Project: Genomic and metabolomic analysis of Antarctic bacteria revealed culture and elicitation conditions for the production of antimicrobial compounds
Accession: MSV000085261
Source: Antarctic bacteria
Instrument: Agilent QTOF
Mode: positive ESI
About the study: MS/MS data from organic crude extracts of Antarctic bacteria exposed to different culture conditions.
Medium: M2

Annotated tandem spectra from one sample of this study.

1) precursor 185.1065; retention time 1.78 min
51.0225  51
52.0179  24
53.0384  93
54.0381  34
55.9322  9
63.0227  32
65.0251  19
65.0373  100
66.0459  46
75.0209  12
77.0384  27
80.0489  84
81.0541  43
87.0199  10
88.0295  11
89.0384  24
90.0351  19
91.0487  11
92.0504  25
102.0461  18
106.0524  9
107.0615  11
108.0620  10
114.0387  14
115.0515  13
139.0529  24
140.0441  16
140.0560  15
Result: C12H13N2+; most likely C12H12N2 as [M+H]+. No structure assigned.
Annotated peaks: 51.0225 C4H3+ (C8H10N2 lost); 52.0179 C3H2N+ (C9H11N lost); 53.0384 C4H5+ (C8H8N2 lost); 63.0227 C5H3+ (C7H10N2 lost); 65.0373 C5H5+ (C7H8N2 lost); 77.0384 C6H5+ (C6H8N2 lost); 80.0489 C5H6N+ (C7H7N lost); 89.0384 C7H5+ (C5H8N2 lost); 90.0351 C6H4N+ (C6H9N lost); 92.0504 C6H6N+ (C6H7N lost); 107.0615 C6H7N2+ (C6H6 lost); 139.0529 C11H7+ (CH6N2 lost)

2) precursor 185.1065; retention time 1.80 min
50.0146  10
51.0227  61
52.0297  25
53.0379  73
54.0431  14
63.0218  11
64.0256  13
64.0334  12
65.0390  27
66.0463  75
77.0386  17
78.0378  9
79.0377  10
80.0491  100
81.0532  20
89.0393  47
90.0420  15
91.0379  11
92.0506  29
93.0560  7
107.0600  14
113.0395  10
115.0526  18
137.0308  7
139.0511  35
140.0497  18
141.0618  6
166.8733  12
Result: C12H13N2+; most likely C12H12N2 as [M+H]+. No structure assigned.
Annotated peaks: 51.0227 C4H3+ (C8H10N2 lost); 53.0379 C4H5+ (C8H8N2 lost); 63.0218 C5H3+ (C7H10N2 lost); 65.0390 C5H5+ (C7H8N2 lost); 77.0386 C6H5+ (C6H8N2 lost); 80.0491 C5H6N+ (C7H7N lost); 89.0393 C7H5+ (C5H8N2 lost); 92.0506 C6H6N+ (C6H7N lost); 107.0600 C6H7N2+ (C6H6 lost); 113.0395 C9H5+ (C3H8N2 lost); 115.0526 C9H7+ (C3H6N2 lost); 140.0497 C10H6N+ (C2H7N lost)
Candidates for C12H12N2 [M+H]+, with the chance of each: 8% N-Phenyl-1,4-benzenediamine, Nc1ccc(Nc2ccccc2)cc1; 5% 2-N-phenylbenzene-1,2-diamine, Nc1ccccc1Nc1ccccc1; 87% other

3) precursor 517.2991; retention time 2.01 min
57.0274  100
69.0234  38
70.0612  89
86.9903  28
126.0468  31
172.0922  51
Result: Unknown.

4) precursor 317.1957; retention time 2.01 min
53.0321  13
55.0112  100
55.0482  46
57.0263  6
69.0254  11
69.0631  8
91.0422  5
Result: No annotation.

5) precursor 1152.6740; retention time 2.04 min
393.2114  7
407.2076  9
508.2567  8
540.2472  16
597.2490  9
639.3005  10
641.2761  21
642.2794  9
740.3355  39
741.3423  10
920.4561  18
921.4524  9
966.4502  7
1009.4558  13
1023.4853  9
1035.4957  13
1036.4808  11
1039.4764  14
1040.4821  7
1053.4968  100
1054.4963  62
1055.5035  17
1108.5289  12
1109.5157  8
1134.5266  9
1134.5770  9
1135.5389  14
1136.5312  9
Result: Unknown.

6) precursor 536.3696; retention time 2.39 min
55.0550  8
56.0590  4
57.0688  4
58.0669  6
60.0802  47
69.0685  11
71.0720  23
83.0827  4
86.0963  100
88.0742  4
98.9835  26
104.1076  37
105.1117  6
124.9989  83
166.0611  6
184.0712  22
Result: [M+H]+ of LPC 19:1, C27H54NO7P.
Annotated peaks: 55.0550 C4H7+; 57.0688 C4H9+; 60.0802 C3H10N+; 69.0685 C5H9+; 86.0963 C5H12N+; 88.0742 C4H10NO+; 98.9835 H4O4P+; 104.1076 C5H14NO+; 124.9989 C2H6O4P+; 166.0611 C5H13NO3P+; 184.0712 C5H15NO4P+

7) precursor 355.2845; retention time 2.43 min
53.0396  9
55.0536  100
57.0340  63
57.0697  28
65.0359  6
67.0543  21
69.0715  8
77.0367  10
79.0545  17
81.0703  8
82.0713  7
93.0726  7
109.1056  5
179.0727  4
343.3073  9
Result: Composition C21H39O4+; not identified further.
Annotated peaks: 53.0396 C4H5+; 55.0536 C4H7+; 57.0340 C3H5O+; 57.0697 C4H9+; 67.0543 C5H7+; 77.0367 C6H5+; 79.0545 C6H7+; 81.0703 C6H9+

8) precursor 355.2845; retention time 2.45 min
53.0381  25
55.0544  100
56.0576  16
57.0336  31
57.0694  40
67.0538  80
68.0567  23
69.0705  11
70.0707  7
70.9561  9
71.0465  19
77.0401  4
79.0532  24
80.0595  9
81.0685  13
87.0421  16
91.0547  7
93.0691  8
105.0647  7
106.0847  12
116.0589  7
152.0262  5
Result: Composition C21H39O4+; not identified further.
Annotated peaks: 53.0381 C4H5+; 55.0544 C4H7+; 57.0336 C3H5O+; 57.0694 C4H9+; 67.0538 C5H7+; 69.0705 C5H9+; 79.0532 C6H7+; 81.0685 C6H9+; 87.0421 C4H7O2+; 91.0547 C7H7+; 93.0691 C7H9+

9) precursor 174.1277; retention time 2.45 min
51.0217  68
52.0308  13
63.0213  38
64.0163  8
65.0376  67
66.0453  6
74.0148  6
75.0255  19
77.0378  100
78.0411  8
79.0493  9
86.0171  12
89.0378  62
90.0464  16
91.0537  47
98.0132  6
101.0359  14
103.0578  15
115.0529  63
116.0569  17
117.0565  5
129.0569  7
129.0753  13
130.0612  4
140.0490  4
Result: Composition C12H16N+; not identified further.
Annotated peaks: 51.0217 C4H3+ (C8H13N lost); 63.0213 C5H3+ (C7H13N lost); 65.0376 C5H5+ (C7H11N lost); 77.0378 C6H5+ (C6H11N lost); 89.0378 C7H5+ (C5H11N lost); 91.0537 C7H7+ (C5H9N lost); 115.0529 C9H7+ (C3H9N lost)

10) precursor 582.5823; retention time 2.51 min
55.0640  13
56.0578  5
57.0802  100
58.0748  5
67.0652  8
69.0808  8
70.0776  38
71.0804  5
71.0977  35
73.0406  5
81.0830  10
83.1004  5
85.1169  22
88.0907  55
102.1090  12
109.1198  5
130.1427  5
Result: No confident match or formula.

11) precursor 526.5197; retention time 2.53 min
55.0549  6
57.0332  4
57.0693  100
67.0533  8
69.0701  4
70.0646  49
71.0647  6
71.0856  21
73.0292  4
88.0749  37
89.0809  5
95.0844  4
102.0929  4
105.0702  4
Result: Composition C33H68NO3+; not identified further.
Annotated peaks: 55.0549 C4H7+; 57.0332 C3H5O+; 57.0693 C4H9+; 67.0533 C5H7+; 69.0701 C5H9+; 71.0856 C5H11+; 73.0292 C3H5O2+; 95.0844 C7H11+; 105.0702 C8H9+

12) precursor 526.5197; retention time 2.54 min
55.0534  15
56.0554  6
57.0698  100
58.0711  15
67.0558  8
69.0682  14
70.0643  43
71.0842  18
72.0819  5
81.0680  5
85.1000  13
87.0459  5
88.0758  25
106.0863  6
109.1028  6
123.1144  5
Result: Composition C33H68NO3+; not identified further.
Annotated peaks: 55.0534 C4H7+; 57.0698 C4H9+; 69.0682 C5H9+; 71.0842 C5H11+; 81.0680 C6H9+; 85.1000 C6H13+
